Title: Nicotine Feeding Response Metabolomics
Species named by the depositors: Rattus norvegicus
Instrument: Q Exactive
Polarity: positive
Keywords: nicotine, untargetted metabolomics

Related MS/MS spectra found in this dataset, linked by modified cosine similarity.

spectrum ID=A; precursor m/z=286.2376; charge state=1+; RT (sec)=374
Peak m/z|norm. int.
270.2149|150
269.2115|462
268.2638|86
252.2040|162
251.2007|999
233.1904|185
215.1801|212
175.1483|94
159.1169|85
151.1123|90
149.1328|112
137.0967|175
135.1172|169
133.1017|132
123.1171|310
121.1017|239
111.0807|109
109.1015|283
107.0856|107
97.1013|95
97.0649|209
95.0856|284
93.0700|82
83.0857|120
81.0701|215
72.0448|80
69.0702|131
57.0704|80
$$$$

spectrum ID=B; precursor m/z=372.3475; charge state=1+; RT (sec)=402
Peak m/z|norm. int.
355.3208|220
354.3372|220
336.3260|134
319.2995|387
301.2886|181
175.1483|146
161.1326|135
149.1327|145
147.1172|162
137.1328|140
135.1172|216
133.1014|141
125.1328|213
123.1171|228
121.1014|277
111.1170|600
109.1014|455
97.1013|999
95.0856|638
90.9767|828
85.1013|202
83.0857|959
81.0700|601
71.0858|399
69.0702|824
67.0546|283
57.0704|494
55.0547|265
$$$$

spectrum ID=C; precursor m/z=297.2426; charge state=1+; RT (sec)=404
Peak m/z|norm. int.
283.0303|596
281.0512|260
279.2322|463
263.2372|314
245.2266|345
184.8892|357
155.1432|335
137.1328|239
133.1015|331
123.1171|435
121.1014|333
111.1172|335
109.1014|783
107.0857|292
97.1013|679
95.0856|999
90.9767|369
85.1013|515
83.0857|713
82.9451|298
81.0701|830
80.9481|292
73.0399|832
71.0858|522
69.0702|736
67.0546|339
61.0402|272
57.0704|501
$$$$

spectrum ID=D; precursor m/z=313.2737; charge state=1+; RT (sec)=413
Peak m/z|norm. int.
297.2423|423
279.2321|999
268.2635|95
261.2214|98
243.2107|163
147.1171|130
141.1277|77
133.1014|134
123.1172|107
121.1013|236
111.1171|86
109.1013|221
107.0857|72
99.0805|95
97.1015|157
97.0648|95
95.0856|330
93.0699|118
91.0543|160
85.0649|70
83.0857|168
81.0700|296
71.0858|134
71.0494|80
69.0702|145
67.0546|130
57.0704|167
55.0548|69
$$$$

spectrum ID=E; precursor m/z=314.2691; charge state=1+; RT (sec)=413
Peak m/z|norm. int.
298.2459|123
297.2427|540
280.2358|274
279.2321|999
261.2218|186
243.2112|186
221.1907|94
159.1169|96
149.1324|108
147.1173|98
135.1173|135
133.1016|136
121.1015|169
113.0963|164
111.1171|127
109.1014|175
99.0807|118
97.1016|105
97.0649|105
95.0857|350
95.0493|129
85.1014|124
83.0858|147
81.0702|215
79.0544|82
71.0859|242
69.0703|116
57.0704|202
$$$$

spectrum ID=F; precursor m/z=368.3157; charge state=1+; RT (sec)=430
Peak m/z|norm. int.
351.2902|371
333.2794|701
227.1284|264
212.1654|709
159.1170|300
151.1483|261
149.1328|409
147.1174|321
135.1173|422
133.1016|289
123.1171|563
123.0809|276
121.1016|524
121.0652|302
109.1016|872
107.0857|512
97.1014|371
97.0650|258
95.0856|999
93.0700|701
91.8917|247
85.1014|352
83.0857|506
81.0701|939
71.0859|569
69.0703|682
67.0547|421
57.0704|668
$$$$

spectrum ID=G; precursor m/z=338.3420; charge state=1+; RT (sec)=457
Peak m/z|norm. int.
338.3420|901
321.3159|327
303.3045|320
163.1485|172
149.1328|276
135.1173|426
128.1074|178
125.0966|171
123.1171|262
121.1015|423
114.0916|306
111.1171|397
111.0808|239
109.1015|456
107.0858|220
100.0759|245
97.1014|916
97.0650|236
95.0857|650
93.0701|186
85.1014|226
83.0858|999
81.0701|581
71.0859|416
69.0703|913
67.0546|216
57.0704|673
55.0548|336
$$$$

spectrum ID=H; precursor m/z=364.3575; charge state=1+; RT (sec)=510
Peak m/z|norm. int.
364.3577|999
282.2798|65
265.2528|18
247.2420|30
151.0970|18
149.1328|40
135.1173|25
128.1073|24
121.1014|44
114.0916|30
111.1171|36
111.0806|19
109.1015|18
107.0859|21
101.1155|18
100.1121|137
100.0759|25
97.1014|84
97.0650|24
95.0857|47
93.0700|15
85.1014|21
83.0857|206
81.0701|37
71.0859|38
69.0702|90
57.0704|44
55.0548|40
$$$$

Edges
G to B: +34.0055, +H2O2
G to H: +26.0155, +C2H2
F to B: +4.0317, +H4
C to B: +75.1049, +C4H13N
E to F: +54.0467, +C4H6
D to E: +0.9954, +N -CH
A to E: +28.0314, +C2H4

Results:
G: FA 22:1 amide, C22H43NO, [M+H]+ (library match).
B: Composition C22H46NO3+; not identified further.
H: C24H46NO+; most likely C24H45NO as [M+H]+. No structure assigned.
F: Composition C22H42NO3+; not identified further.
C: Composition C18H33O3+; not identified further.
E: C18H36NO3+; most likely C18H32O3 as [M+NH4]+. No structure assigned.
D: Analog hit: FA 18:1;O2 | [M+H]+ | delta -1.9793 | +CH2 -O. Likely C19H36O3, observed as [M+H]+. Treat the relationship as a lead only.
A: Composition C16H32NO3+; not identified further.
